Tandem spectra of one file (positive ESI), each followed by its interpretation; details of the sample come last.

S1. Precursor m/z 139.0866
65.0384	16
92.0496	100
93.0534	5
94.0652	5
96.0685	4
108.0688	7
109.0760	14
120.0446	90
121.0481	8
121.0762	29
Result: C7H11N2O+; most likely C7H10N2O as [M+H]+. No structure assigned. Confidence 0.98. RT 5.1 min.
Chance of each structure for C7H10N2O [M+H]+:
  8% 2-(3-methylpyrazin-2-yl)ethanol, Cc1nccnc1CCO
  3% 2-(6-methylpyrazin-2-yl)ethanol, Cc1cncc(CCO)n1
  89% not listed
Peak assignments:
  m/z 121.0762 C7H9N2+ (loss of H2O)
  m/z 109.0760 C6H9N2+ (loss of CH2O)
  m/z 94.0652 C6H8N+ (loss of CH3NO)
  m/z 92.0496 C6H6N+ (loss of CH5NO)
  m/z 65.0384 C5H5+ (loss of C2H6N2O)

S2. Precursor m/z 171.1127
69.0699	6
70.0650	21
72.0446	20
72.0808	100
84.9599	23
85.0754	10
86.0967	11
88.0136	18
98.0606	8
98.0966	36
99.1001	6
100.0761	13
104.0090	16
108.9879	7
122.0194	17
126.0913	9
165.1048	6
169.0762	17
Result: C8H15N2O2+; most likely C8H14N2O2 as [M+H]+. No structure assigned. Likely class: Carboxylic acids and derivatives. Confidence 0.97. RT 5.1 min.
Chance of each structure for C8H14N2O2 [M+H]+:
  19% 2-methyl-5-propan-2-yl-2,5-dihydropyrazine-3,6-diol, CC1N=C(O)C(C(C)C)N=C1O
  4% 2-(2-hydroxyethyl)-4-propan-2-yl-1,4-dihydroimidazol-5-one, CC(C)C1N=C(CCO)NC1=O
  4% 3-methyl-6-propylpiperazine-2,5-dione, CCCC1NC(=O)C(C)NC1=O
  73% not listed
Peak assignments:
  m/z 126.0913 C7H12NO+ (loss of CH3NO)
  m/z 100.0761 C5H10NO+ (loss of C3H5NO)
  m/z 98.0966 C6H12N+ (loss of C2H3NO2)
  m/z 98.0606 C5H8NO+ (loss of C3H7NO)
  m/z 86.0967 C5H12N+ (loss of C3H3NO2)
  m/z 85.0754 C4H9N2+ (loss of C4H6O2)
  m/z 72.0808 C4H10N+ (loss of C4H5NO2)
  m/z 72.0446 C3H6NO+ (loss of C5H9NO)
  m/z 70.0650 C4H8N+
  m/z 69.0699 C5H9+

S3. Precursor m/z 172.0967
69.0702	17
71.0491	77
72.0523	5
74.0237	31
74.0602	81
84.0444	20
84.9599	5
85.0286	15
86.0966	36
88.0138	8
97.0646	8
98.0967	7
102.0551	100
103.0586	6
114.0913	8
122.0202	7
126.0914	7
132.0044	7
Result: Tentative: C4-homoserine lactone (C8H13NO3, [M+H]+), CCCC(=O)NC1CCOC1=O, or a close isomer. (Organic acids and derivatives > Carboxylic acids and derivatives). RT 5.8 min.
Peak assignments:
  m/z 102.0551 C4H8NO2+ (loss of C4H6O)
  m/z 85.0286 C4H5O2+ (loss of C4H9NO)
  m/z 84.0444 C4H6NO+ (loss of C4H8O2)
  m/z 74.0602 C3H8NO+ (loss of C5H6O2)
  m/z 74.0237 C2H4NO2+ (loss of C6H10O)
  m/z 71.0491 C4H7O+

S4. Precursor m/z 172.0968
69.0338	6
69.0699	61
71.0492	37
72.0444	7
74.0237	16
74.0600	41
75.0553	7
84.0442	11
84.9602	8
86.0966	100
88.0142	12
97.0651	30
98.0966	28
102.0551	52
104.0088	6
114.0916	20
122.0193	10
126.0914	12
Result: C8H14NO3+; most likely C8H13NO3 as [M+H]+. No structure assigned. Confidence 0.97. RT 5.7 min.
Peak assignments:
  m/z 126.0914 C7H12NO+ (loss of CH2O2)
  m/z 114.0916 C6H12NO+ (loss of C2H2O2)
  m/z 102.0551 C4H8NO2+ (loss of C4H6O)
  m/z 98.0966 C6H12N+ (loss of C2H2O3)
  m/z 97.0651 C6H9O+ (loss of C2H5NO2)
  m/z 86.0966 C5H12N+ (loss of C3H2O3)
  m/z 84.0442 C4H6NO+ (loss of C4H8O2)
  m/z 74.0600 C3H8NO+ (loss of C5H6O2)
  m/z 74.0237 C2H4NO2+ (loss of C6H10O)
  m/z 72.0444 C3H6NO+
  m/z 71.0492 C4H7O+
  m/z 69.0699 C5H9+
  m/z 69.0338 C4H5O+

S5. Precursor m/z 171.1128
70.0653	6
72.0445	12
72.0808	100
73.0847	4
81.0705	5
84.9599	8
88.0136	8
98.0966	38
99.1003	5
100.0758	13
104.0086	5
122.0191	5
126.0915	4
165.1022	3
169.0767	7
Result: Ion formula C8H15N2O2+; adduct and structure open. Likely class: Carboxylic acids and derivatives. Confidence 1.00. RT 5.1 min.
Peak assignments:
  m/z 126.0915 C7H12NO+ (loss of CH3NO)
  m/z 100.0758 C5H10NO+ (loss of C3H5NO)
  m/z 98.0966 C6H12N+ (loss of C2H3NO2)
  m/z 81.0705 C6H9+ (loss of C2H6N2O2)
  m/z 72.0808 C4H10N+ (loss of C4H5NO2)
  m/z 72.0445 C3H6NO+ (loss of C5H9NO)
  m/z 70.0653 C4H8N+

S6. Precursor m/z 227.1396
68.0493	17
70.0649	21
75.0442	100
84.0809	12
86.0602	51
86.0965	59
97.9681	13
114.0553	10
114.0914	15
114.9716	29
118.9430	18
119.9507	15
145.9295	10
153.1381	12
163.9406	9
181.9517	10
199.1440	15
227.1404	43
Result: C11H19N2O3+; most likely C11H18N2O3 as [M+H]+. No structure assigned. Likely class: Carboxylic acids and derivatives. Confidence 0.99. RT 5.5 min.
Chance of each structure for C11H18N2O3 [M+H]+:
  6% CC(C)CC1NC(=O)C2C(O)CCN2C1=O
  5% cyclo(L-Leu-L-4-Hyp), CC(C)CC1NC(=O)C2CC(O)CN2C1=O
  89% not listed
Peak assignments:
  m/z 227.1404 C11H19N2O3+ (precursor)
  m/z 199.1440 C10H19N2O2+ (loss of CO)
  m/z 153.1381 C9H17N2+ (loss of C2H2O3)
  m/z 114.0914 C6H12NO+
  m/z 114.0553 C5H8NO2+
  m/z 86.0965 C5H12N+
  m/z 86.0602 C4H8NO+
  m/z 84.0809 C5H10N+
  m/z 75.0442 C3H7O2+
  m/z 70.0649 C4H8N+
  m/z 68.0493 C4H6N+

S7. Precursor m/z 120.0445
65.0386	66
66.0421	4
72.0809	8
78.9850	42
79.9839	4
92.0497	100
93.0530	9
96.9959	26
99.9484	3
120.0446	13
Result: Ion formula C7H6NO+; adduct and structure open. Confidence 0.90. RT 5.5 min.
Peak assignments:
  m/z 120.0446 C7H6NO+ (precursor)
  m/z 92.0497 C6H6N+ (loss of CO)
  m/z 65.0386 C5H5+ (loss of C2HNO)

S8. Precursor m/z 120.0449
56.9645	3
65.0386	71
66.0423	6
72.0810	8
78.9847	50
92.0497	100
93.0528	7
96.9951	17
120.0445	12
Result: Ion formula C7H6NO+; adduct and structure open. Confidence 0.90. RT 5.5 min.
Peak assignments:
  m/z 120.0445 C7H6NO+ (precursor)
  m/z 92.0497 C6H6N+ (loss of CO)
  m/z 65.0386 C5H5+ (loss of C2HNO)

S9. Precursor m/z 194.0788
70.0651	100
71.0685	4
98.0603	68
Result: C8H13NNaO3+; most likely C8H13NO3 as [M+Na]+. No structure assigned. This ion alone may not settle the call. Confidence 0.91. RT 5.7 min.
Peak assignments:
  m/z 98.0603 C5H8NO+ (loss of C3H5NaO2)
  m/z 70.0651 C4H8N+

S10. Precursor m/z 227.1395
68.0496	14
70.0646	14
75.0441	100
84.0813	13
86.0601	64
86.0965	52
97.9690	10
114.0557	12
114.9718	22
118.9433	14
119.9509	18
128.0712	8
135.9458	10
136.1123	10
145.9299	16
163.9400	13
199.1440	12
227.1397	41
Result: C11H19N2O3+; most likely C11H18N2O3 as [M+H]+. No structure assigned. Likely class: Carboxylic acids and derivatives. Confidence 0.99. RT 5.5 min.
Chance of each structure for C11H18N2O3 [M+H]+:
  6% CC(C)CC1NC(=O)C2C(O)CCN2C1=O
  5% cyclo(L-Leu-L-4-Hyp), CC(C)CC1NC(=O)C2CC(O)CN2C1=O
  89% not listed
Peak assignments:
  m/z 227.1397 C11H19N2O3+ (precursor)
  m/z 199.1440 C10H19N2O2+ (loss of CO)
  m/z 136.1123 C9H14N+ (loss of C2H5NO3)
  m/z 128.0712 C6H10NO2+ (loss of C5H9NO)
  m/z 114.0557 C5H8NO2+
  m/z 86.0965 C5H12N+
  m/z 86.0601 C4H8NO+
  m/z 84.0813 C5H10N+
  m/z 75.0441 C3H7O2+
  m/z 70.0646 C4H8N+
  m/z 68.0496 C4H6N+

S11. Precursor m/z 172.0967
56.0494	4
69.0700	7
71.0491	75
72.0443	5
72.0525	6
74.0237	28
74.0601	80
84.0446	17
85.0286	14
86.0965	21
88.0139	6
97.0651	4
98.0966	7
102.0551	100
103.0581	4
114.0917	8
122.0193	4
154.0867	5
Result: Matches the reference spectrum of C4-homoserine lactone. Formula C8H13NO3, ion [M+H]+, structure CCCC(=O)NC1CCOC1=O. Compound class: Carboxylic acids and derivatives. RT 5.8 min.
Peak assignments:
  m/z 154.0867 C8H12NO2+ (loss of H2O)
  m/z 102.0551 C4H8NO2+ (loss of C4H6O)
  m/z 85.0286 C4H5O2+ (loss of C4H9NO)
  m/z 84.0446 C4H6NO+ (loss of C4H8O2)
  m/z 74.0601 C3H8NO+ (loss of C5H6O2)
  m/z 74.0237 C2H4NO2+ (loss of C6H10O)
  m/z 71.0491 C4H7O+
  m/z 56.0494 C3H6N+

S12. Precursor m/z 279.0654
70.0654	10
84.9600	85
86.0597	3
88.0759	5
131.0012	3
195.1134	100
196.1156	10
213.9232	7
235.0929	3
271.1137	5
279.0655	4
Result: Unassigned. RT 5.4 min.

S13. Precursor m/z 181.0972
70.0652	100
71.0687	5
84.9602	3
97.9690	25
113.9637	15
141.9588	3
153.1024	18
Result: Ion formula C9H13N2O2+; adduct and structure open. Confidence 0.94. RT 5.7 min.
Peak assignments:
  m/z 153.1024 C8H13N2O+ (loss of CO)
  m/z 70.0652 C4H8N+

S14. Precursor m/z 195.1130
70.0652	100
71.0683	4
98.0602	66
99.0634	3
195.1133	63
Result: Ion formula C10H15N2O2+; adduct and structure open. Confidence 1.00. RT 5.1 min.
Peak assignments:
  m/z 195.1133 C10H15N2O2+ (precursor)
  m/z 98.0602 C5H8NO+ (loss of C5H7NO)
  m/z 70.0652 C4H8N+

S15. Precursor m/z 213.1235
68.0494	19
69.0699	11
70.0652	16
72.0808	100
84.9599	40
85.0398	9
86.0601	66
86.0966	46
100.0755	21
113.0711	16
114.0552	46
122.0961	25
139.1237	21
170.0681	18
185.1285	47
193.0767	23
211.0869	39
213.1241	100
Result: C10H17N2O3+; most likely C10H16N2O3 as [M+H]+. No structure assigned. Likely class: Carboxylic acids and derivatives. Confidence 0.99. RT 5.1 min.
Chance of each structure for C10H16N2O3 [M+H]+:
  21% CC(C)C1NC(=O)C2CC(O)CN2C1=O
  8% CC(C)C1NC(=O)C2C(O)CCN2C1=O
  3% 1-(2-oxopropyl)-3-propan-2-ylpiperazine-2,5-dione, CC(=O)CN1CC(=O)NC(C(C)C)C1=O
  68% not listed
Peak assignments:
  m/z 213.1241 C10H17N2O3+ (precursor)
  m/z 185.1285 C9H17N2O2+ (loss of CO)
  m/z 170.0681 C7H10N2O3+•
  m/z 139.1237 C8H15N2+ (loss of C2H2O3)
  m/z 122.0961 C8H12N+ (loss of C2H5NO3)
  m/z 114.0552 C5H8NO2+ (loss of C5H9NO)
  m/z 113.0711 C5H9N2O+
  m/z 100.0755 C5H10NO+
  m/z 86.0966 C5H12N+
  m/z 86.0601 C4H8NO+
  m/z 85.0398 C3H5N2O+
  m/z 72.0808 C4H10N+
  m/z 70.0652 C4H8N+
  m/z 69.0699 C5H9+
  m/z 68.0494 C4H6N+

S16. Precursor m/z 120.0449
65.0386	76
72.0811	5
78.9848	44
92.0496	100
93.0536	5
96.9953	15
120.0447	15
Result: Ion formula C7H6NO+; adduct and structure open. Confidence 0.90. RT 5.5 min.
Peak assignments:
  m/z 120.0447 C7H6NO+ (precursor)
  m/z 92.0496 C6H6N+ (loss of CO)
  m/z 65.0386 C5H5+ (loss of C2HNO)

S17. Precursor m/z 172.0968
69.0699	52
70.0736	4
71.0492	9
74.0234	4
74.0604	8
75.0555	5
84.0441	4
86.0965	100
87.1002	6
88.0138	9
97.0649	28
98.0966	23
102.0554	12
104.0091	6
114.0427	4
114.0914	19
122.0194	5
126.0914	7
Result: C8H14NO3+; most likely C8H13NO3 as [M+H]+. No structure assigned. Confidence 0.97. RT 5.7 min.
Peak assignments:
  m/z 126.0914 C7H12NO+ (loss of CH2O2)
  m/z 114.0914 C6H12NO+ (loss of C2H2O2)
  m/z 102.0554 C4H8NO2+ (loss of C4H6O)
  m/z 98.0966 C6H12N+ (loss of C2H2O3)
  m/z 97.0649 C6H9O+ (loss of C2H5NO2)
  m/z 86.0965 C5H12N+ (loss of C3H2O3)
  m/z 84.0441 C4H6NO+ (loss of C4H8O2)
  m/z 74.0604 C3H8NO+ (loss of C5H6O2)
  m/z 71.0492 C4H7O+
  m/z 69.0699 C5H9+

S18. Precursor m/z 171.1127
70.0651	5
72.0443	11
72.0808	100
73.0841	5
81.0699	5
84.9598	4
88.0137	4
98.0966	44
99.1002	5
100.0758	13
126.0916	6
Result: Ion formula C8H15N2O2+; adduct and structure open. Likely class: Carboxylic acids and derivatives. Confidence 1.00. RT 5.2 min.
Peak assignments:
  m/z 126.0916 C7H12NO+ (loss of CH3NO)
  m/z 100.0758 C5H10NO+ (loss of C3H5NO)
  m/z 98.0966 C6H12N+ (loss of C2H3NO2)
  m/z 81.0699 C6H9+ (loss of C2H6N2O2)
  m/z 72.0808 C4H10N+ (loss of C4H5NO2)
  m/z 72.0443 C3H6NO+ (loss of C5H9NO)
  m/z 70.0651 C4H8N+

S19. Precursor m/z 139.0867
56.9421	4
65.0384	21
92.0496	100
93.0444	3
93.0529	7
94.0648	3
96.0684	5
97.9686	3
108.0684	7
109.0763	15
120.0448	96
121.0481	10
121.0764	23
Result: C7H11N2O+; most likely C7H10N2O as [M+H]+. No structure assigned. Confidence 0.97. RT 5.1 min.
Chance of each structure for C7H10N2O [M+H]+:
  8% 2-(3-methylpyrazin-2-yl)ethanol, Cc1nccnc1CCO
  3% 2-(6-methylpyrazin-2-yl)ethanol, Cc1cncc(CCO)n1
  89% not listed
Peak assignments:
  m/z 121.0764 C7H9N2+ (loss of H2O)
  m/z 109.0763 C6H9N2+ (loss of CH2O)
  m/z 92.0496 C6H6N+ (loss of CH5NO)
  m/z 65.0384 C5H5+ (loss of C2H6N2O)

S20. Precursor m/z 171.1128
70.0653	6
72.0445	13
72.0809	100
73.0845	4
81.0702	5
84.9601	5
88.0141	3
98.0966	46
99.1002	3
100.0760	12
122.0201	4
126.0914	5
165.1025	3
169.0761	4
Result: Ion formula C8H15N2O2+; adduct and structure open. Likely class: Carboxylic acids and derivatives. Confidence 1.00. RT 5.2 min.
Peak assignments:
  m/z 126.0914 C7H12NO+ (loss of CH3NO)
  m/z 100.0760 C5H10NO+ (loss of C3H5NO)
  m/z 98.0966 C6H12N+ (loss of C2H3NO2)
  m/z 81.0702 C6H9+ (loss of C2H6N2O2)
  m/z 72.0809 C4H10N+ (loss of C4H5NO2)
  m/z 72.0445 C3H6NO+ (loss of C5H9NO)
  m/z 70.0653 C4H8N+

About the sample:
Species: Pseudomonas aurantiaca
MS platform: maXis
Preparation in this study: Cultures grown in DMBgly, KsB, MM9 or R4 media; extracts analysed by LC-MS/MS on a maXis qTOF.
Medium: KsB
Strain: PB-St2
Data set: Dataset Creation from GNPS Molcular Networking - Pseudomonas, streptomycetes, and Nocardia spp.
MassIVE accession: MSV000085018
